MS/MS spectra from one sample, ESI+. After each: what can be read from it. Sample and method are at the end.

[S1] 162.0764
(60.081 : 72) (C3H10N+ (loss of C3H2O4))
(85.029 : 25) (C4H5O2+ (loss of C2H7NO2))
(98.060 : 40) (C5H8NO+ (loss of CH2O2 + H2O))
(102.091 : 24)
(103.039 : 100) (C4H7O3+ (loss of C2H5NO))
(116.071 : 20) (C5H10NO2+ (loss of CH2O2))
(144.066 : 11) (C6H10NO3+ (loss of H2O))
(162.077 : 6) (precursor)
Which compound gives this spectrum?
Ion formula C6H12NO4+; adduct and structure open. RT 0.4 min.
Ranked candidates for C6H11NO4 [M+H]+: 3-aminoadipic acid, NC(CCC(=O)O)CC(=O)O: 5%; Aminoadipate, NC(CCCC(=O)O)C(=O)O: 4%; 6-amino-4-hydroxy-6-oxohexanoic acid, NC(=O)CC(O)CCC(=O)O: 4%; none of these: 87%

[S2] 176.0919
(84.081 : 11) (C5H10N+ (loss of C2H4O4))
(85.029 : 9) (C4H5O2+ (loss of C3H9NO2))
(130.086 : 100) (C6H12NO2+ (loss of CH2O2))
(131.034 : 4) (C5H7O4+ (loss of C2H7N))
(158.081 : 19) (C7H12NO3+ (loss of H2O))
(176.092 : 45) (precursor)
What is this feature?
Ion C7H14NO4+, likely [M+H]+ of C7H13NO4; structure open. Class: Carboxylic acids and derivatives. RT 0.3 min.
Ranked candidates for C7H13NO4 [M+H]+: 2-(dimethylamino)pentanedioic acid, CN(C)C(CCC(=O)O)C(=O)O: 19%; 2-(ethylamino)pentanedioic acid, CCNC(CCC(=O)O)C(=O)O: 3%; none of these: 78%

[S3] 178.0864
(58.066 : 9) (C3H8N+ (loss of C7H4O2))
(119.049 : 22) (C8H7O+ (loss of C2H5NO))
(132.045 : 10) (C8H6NO+ (loss of C2H6O))
(132.081 : 23) (C9H10N+ (loss of CH2O2))
(154.969 : 11)
(155.975 : 9)
(160.076 : 100) (C10H10NO+ (loss of H2O))
(178.086 : 9) (precursor)
What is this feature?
Ion formula C10H12NO2+; adduct and structure open. RT 2.4 min.
Ranked candidates for C10H11NO2 [M+H]+: 5-Hydroxytryptophol, OCCc1c[nH]c2ccc(O)cc12: 11%; 2-(1H-indol-3-yl)ethane-1,1-diol, OC(O)Cc1c[nH]c2ccccc12: 4%; none of these: 85%

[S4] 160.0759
(72.081 : 2)
(72.937 : 3)
(90.948 : 2)
(113.964 : 4)
(115.055 : 2) (C9H7+ (loss of CH3NO))
(117.057 : 2)
(118.065 : 6) (C8H8N+ (loss of C2H2O))
(131.974 : 1)
(132.045 : 11) (C8H6NO+ (loss of C2H4))
(132.081 : 24) (C9H10N+ (loss of CO))
(133.084 : 1)
(138.034 : 1)
(142.065 : 8) (C10H8N+ (loss of H2O))
(160.076 : 100) (precursor)
What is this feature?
Ion formula C10H10NO+; adduct and structure open. RT 0.5 min.

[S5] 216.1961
(76.076 : 31) (C3H10NO+ (loss of C9H16O))
(116.107 : 62) (C6H14NO+ (loss of C6H12O))
(151.937 : 3)
(157.026 : 16)
(216.196 : 100) (precursor)
Which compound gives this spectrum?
Ion C12H26NO2+, likely [M+H]+ of C12H25NO2; structure open. RT 0.5 min.
Ranked candidates for C12H25NO2 [M+H]+: 1-(2-hydroxypropyl)-2,2,6,6-tetramethylpiperidin-4-ol, CC(O)CN1C(C)(C)CC(O)CC1(C)C: 46%; 1-(2-methoxyethyl)-2,2,6,6-tetramethylpiperidin-4-ol, COCCN1C(C)(C)CC(O)CC1(C)C: 4%; 1-(3-hydroxypropyl)-2,2,6,6-tetramethylpiperidin-4-ol, CC1(C)CC(O)CC(C)(C)N1CCCO (in silico): 4%; 2,2,6,6-tetramethyl-1-propan-2-yloxypiperidin-4-ol, CC(C)ON1C(C)(C)CC(O)CC1(C)C: 3%; none of these: 43%

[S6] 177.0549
(119.049 : 6) (C8H7O+ (loss of C2H2O2))
(121.028 : 4) (C7H5O2+ (loss of C3H4O))
(135.044 : 13) (C8H7O2+ (loss of C2H2O))
(149.024 : 100) (C8H5O3+ (loss of C2H4))
Best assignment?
Ion formula C10H9O3+; adduct and structure open. RT 5.0 min.

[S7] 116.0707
(55.018 : 15) (C3H3O+ (loss of C2H7NO))
(56.050 : 21) (C3H6N+ (loss of C2H4O2))
(70.066 : 38) (C4H8N+ (loss of CH2O2))
(74.938 : 6)
(75.936 : 5)
(98.060 : 100) (C5H8NO+ (loss of H2O))
(116.071 : 6) (precursor)
Annotation?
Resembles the [M+H]+ spectrum of 5-aminolevulinic acid (NCC(=O)CCC(=O)O, m/z 132.0655); the precursor differs by -O. 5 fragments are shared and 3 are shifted. Ion C5H10NO2+, neutral C5H9NO2. The formula is firmer than the structure. RT 0.3 min.

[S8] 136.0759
(76.933 : 6)
(91.054 : 12) (C7H7+ (loss of CH3NO))
(94.065 : 15) (C6H8N+ (loss of C2H2O))
(117.960 : 6)
(118.065 : 100) (C8H8N+ (loss of H2O))
(136.076 : 51) (precursor)
Identity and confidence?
Ion formula C8H10NO+; adduct and structure open. RT 0.6 min.

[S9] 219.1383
(55.076 : 4)
(107.086 : 5) (C8H11+ (loss of C6H8O2))
(155.147 : 4)
(163.076 : 9) (C10H11O2+ (loss of C4H8))
(173.132 : 5) (C13H17+ (loss of CH2O2))
(192.880 : 4)
(205.123 : 17) (C13H17O2+ (loss of CH2))
(219.139 : 100) (precursor)
What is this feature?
Ion formula C14H19O2+; adduct and structure open. RT 5.0 min.

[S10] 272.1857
(58.066 : 100) (C3H8N+)
(81.070 : 11) (C6H9+ (loss of C8H17NO4))
(84.960 : 6)
(123.117 : 26) (C9H15+ (loss of C5H11NO4))
(140.144 : 5) (C9H18N+ (loss of C5H8O4))
(208.954 : 8)
(231.091 : 14)
(272.186 : 79) (precursor)
What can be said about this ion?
Ion C14H26NO4+, likely [M+H]+ of C14H25NO4; structure open. Class: Fatty Acyls. RT 2.3 min.
Ranked candidates for C14H25NO4 [M+H]+: CC1(C)CC(OC(=O)CCCC(=O)O)CC(C)(C)N1: 43%; COC(=O)CCC(=O)OC1CC(C)(C)NC(C)(C)C1: 24%; CC(CC(=O)OC1CC(C)(C)NC(C)(C)C1)C(=O)O: 10%; none of these: 23%

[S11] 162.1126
(60.081 : 23) (C3H10N+ (loss of C4H6O3))
(85.029 : 7) (C4H5O2+ (loss of C3H11NO))
(98.060 : 16) (C5H8NO+ (loss of C2H8O2))
(102.091 : 7) (C5H12NO+ (loss of C2H4O2))
(103.039 : 29) (C4H7O3+ (loss of C3H9N))
(116.071 : 8) (C5H10NO2+ (loss of C2H6O))
(144.066 : 4)
(162.113 : 100) (precursor)
What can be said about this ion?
Ion formula C7H16NO3+; adduct and structure open. RT 0.3 min.

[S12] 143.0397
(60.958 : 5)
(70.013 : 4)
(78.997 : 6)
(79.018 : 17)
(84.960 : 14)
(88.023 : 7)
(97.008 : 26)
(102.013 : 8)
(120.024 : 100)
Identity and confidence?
No annotation. RT 3.1 min.

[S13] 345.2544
(85.065 : 4) (C5H9O+)
(102.091 : 10) (C5H12NO+)
(144.081 : 95) (C10H10N+)
(205.134 : 14) (C12H17N2O+ (loss of C9H16O))
(245.165 : 42) (C15H21N2O+ (loss of C6H12O))
(345.254 : 100) (precursor)
Annotation?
Ion C21H33N2O2+, likely [M+H]+ of C21H32N2O2; structure open. Class: Indoles and derivatives. RT 3.5 min.
Ranked candidates for C21H32N2O2 [M+H]+: CC1(C)CC(O)CC(C)(C)N1CCOCCc1c[nH]c2ccccc12 (in silico): 21%; none of these: 79%

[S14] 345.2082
(144.081 : 100) (C10H10N+)
(202.134 : 37) (C12H16N3+ (loss of C10H9N))
(266.776 : 4)
(345.207 : 75) (precursor)
Which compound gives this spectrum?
Ion C22H25N4+, likely [M+H]+ of C22H24N4; structure open. RT 4.2 min.
Ranked candidates for C22H24N4 [M+H]+: Cc1[nH]c2ccccc2c1CN1CCC(c2c[nH]c3ncccc23)CC1: 46%; Cc1ccc2[nH]c(C3CCN(Cc4cn(C)c5ccccc45)C3)nc2c1: 17%; none of these: 37%

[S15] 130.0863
(70.942 : 5)
(71.930 : 6)
(72.937 : 4)
(84.081 : 100) (C5H10N+ (loss of CH2O2))
(85.029 : 20) (C4H5O2+ (loss of C2H7N))
(88.039 : 11) (C3H6NO2+ (loss of C3H6))
(89.940 : 5)
(97.008 : 9)
(107.951 : 8)
(125.961 : 6)
(130.086 : 67) (precursor)
Best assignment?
Ion C6H12NO2+, likely [M+H]+ of C6H11NO2; structure open. Class: Carboxylic acids and derivatives. RT 0.3 min.
Ranked candidates for C6H11NO2 [M+H]+: Pipecolic acid, O=C(O)C1CCCCN1: 23%; N-Methyl-L-proline, CN1CCCC1C(=O)O: 4%; none of these: 73%

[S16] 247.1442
(108.080 : 5) (C7H10N+ (loss of C7H9NO2))
(182.956 : 3)
(185.108 : 6) (C12H13N2+ (loss of C2H6O2))
(211.123 : 26) (C14H15N2+ (loss of 2 H2O))
(229.134 : 57) (C14H17N2O+ (loss of H2O))
(230.137 : 4)
(247.144 : 100) (precursor)
Identity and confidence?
Ion formula C14H19N2O2+; adduct and structure open. RT 3.4 min.

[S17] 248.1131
(51.057 : 5)
(54.084 : 6)
(59.061 : 5)
(66.889 : 6)
(72.957 : 6)
(84.960 : 5)
(87.044 : 14) (C4H7O2+ (loss of C6H11NO4))
(98.060 : 100) (C5H8NO+ (loss of C5H10O5))
(116.071 : 38) (C5H10NO2+ (loss of C5H8O4))
(144.066 : 95) (C6H10NO3+ (loss of C4H8O3))
(162.076 : 13) (C6H12NO4+ (loss of C4H6O2))
(168.012 : 7)
(169.853 : 7)
(192.204 : 6)
(192.910 : 11)
(192.927 : 6)
(202.107 : 11) (C9H16NO4+ (loss of CH2O2))
(203.034 : 9)
(204.089 : 7)
(204.959 : 6)
(224.928 : 8)
(248.113 : 13) (precursor)
Identity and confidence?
Ion C10H18NO6+, likely [M+H]+ of C10H17NO6; structure open. Class: Carboxylic acids and derivatives. RT 0.4 min.
Ranked candidates for C10H17NO6 [M+H]+: O=C(O)CCCC(NC(=O)CCCO)C(=O)O (in silico): 13%; 2-(3-methoxypropanoylamino)hexanedioic acid, COCCC(=O)NC(CCCC(=O)O)C(=O)O: 6%; 2-[(2-ethoxyacetyl)amino]hexanedioic acid, CCOCC(=O)NC(CCCC(=O)O)C(=O)O: 4%; none of these: 77%

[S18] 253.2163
(55.055 : 4) (C4H7+ (loss of C12H22O2))
(59.942 : 4)
(83.086 : 10) (C6H11+ (loss of C10H18O2))
(95.086 : 5) (C7H11+ (loss of C9H18O2))
(113.060 : 7) (C6H9O2+ (loss of C10H20))
(127.075 : 12) (C7H11O2+ (loss of C9H18))
(135.117 : 10) (C10H15+ (loss of C6H14O2))
(141.091 : 100) (C8H13O2+ (loss of C8H16))
(142.094 : 6)
(153.127 : 9) (C10H17O+ (loss of C6H12O))
(157.821 : 5)
(169.123 : 7) (C10H17O2+ (loss of C6H12))
(197.154 : 22) (C12H21O2+ (loss of C4H8))
(209.190 : 9) (C14H25O+ (loss of C2H4O))
(227.842 : 6)
(253.217 : 38) (precursor)
Annotation?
Ion formula C16H29O2+; adduct and structure open. RT 5.5 min.

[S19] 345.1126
(257.133 : 8) (C20H17+ (loss of C2O4))
(283.112 : 100) (C21H15O+ (loss of CH2O3))
(301.123 : 60) (C21H17O2+ (loss of CO2))
(327.102 : 24) (C22H15O3+ (loss of H2O))
(345.113 : 27) (precursor)
Identity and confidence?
Best ion formula, uncertain: C22H17O4+. RT 1.9 min.

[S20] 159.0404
(57.034 : 5)
(61.040 : 15)
(70.029 : 25) (C3H4NO+ (loss of C2H3NO3))
(71.013 : 19) (C3H3O2+ (loss of C2H4N2O2))
(72.937 : 7)
(74.024 : 90) (C2H4NO2+ (loss of C3H3NO2))
(76.933 : 6)
(87.055 : 38) (C3H7N2O+ (loss of C2O3))
(88.039 : 100) (C3H6NO2+ (loss of C2HNO2))
(89.023 : 10) (C3H5O3+ (loss of C2H2N2O))
(98.024 : 5) (C4H4NO2+ (loss of CH3NO2))
(99.008 : 19) (C4H3O3+ (loss of CH4N2O))
(113.035 : 80) (C4H5N2O2+ (loss of CH2O2))
(113.964 : 9)
(116.034 : 11) (C4H6NO3+ (loss of HNCO))
(117.960 : 16)
(130.087 : 15)
(131.045 : 8) (C4H7N2O3+ (loss of CO))
(141.029 : 4) (C5H5N2O3+ (loss of H2O))
(159.040 : 22) (precursor)
What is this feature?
Dihydroorotic acid, C5H6N2O4, [M+H]+, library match (level 2). SMILES O=C1CC(C(=O)O)NC(=O)N1. Class: Organic acids and derivatives / Carboxylic acids and derivatives. RT 0.3 min.

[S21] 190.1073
(56.050 : 10) (C3H6N+ (loss of C5H10O4))
(98.060 : 100) (C5H8NO+ (loss of C3H8O3))
(144.066 : 39) (C6H10NO3+ (loss of C2H6O))
(144.102 : 83) (C7H14NO2+ (loss of CH2O2))
(167.978 : 13)
(190.108 : 11) (precursor)
Identity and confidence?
Ion formula C8H16NO4+; adduct and structure open. Class: Carboxylic acids and derivatives. RT 0.5 min.

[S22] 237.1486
(53.940 : 4)
(57.070 : 9) (C4H9+ (loss of C10H12O3))
(109.065 : 8) (C7H9O+ (loss of C7H12O2))
(150.938 : 5)
(163.076 : 9) (C10H11O2+ (loss of C4H10O))
(173.133 : 11) (C13H17+ (loss of CH2O2 + H2O))
(191.143 : 100) (C13H19O+ (loss of CH2O2))
(193.159 : 13) (C13H21O+ (loss of CO2))
(194.109 : 5)
(219.138 : 34) (C14H19O2+ (loss of H2O))
(237.148 : 31) (precursor)
What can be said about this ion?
Ion C14H21O3+, likely [M+H]+ of C14H20O3; structure open. RT 4.8 min.

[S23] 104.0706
(58.066 : 14) (C3H8N+ (loss of CH2O2))
(76.040 : 26) (C2H6NO2+ (loss of C2H4))
(78.997 : 3)
(84.960 : 1)
(97.008 : 14)
(104.071 : 100) (precursor)
Annotation?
Ion C4H10NO2+, likely [M+H]+ of C4H9NO2; structure open. RT 0.5 min.
Ranked candidates for C4H9NO2 [M+H]+: N-Ethylglycine, CCNCC(=O)O: 18%; ethyl 2-aminoacetate, CCOC(=O)CN: 5%; none of these: 77%

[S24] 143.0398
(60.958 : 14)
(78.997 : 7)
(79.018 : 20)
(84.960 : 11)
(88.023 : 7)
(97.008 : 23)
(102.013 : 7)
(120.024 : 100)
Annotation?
Unassigned. RT 4.7 min.

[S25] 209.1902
(57.070 : 10) (C4H9+ (loss of C10H16O))
(59.050 : 4) (C3H7O+ (loss of C11H18))
(69.070 : 5) (C5H9+ (loss of C9H16O))
(83.049 : 4) (C5H7O+ (loss of C9H18))
(83.086 : 14) (C6H11+ (loss of C8H14O))
(84.960 : 18)
(85.101 : 20) (C6H13+ (loss of C8H12O))
(93.070 : 5) (C7H9+ (loss of C7H16O))
(95.085 : 16) (C7H11+ (loss of C7H14O))
(102.971 : 3)
(107.085 : 12) (C8H11+ (loss of C6H14O))
(109.101 : 9) (C8H13+ (loss of C6H12O))
(111.081 : 8) (C7H11O+ (loss of C7H14))
(117.960 : 5)
(121.101 : 9) (C9H13+ (loss of C5H12O))
(125.096 : 19) (C8H13O+ (loss of C6H12))
(135.117 : 22) (C10H15+ (loss of C4H10O))
(143.997 : 4)
(153.128 : 14) (C10H17O+ (loss of C4H8))
(167.144 : 8) (C11H19O+ (loss of C3H6))
(191.179 : 3) (C14H23+ (loss of H2O))
(209.190 : 100) (precursor)
Which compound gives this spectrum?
Ion formula C14H25O+; adduct and structure open. RT 5.3 min.
Ranked candidates for C14H26O2 [M+H-H2O]+: 2,4,7,9-Tetramethyl-5-decyne-4,7-diol, CC(C)CC(C)(O)C#CC(C)(O)CC(C)C: 30%; none of these: 70%

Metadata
Mass spectrometer: Q Exactive
Method: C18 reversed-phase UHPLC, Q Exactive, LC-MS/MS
Run type: standard
Material: Sigma chemical standard mixture
Study: ONR - Primary - Standards
Keywords: metabolomics, ONR, SEED, Standards
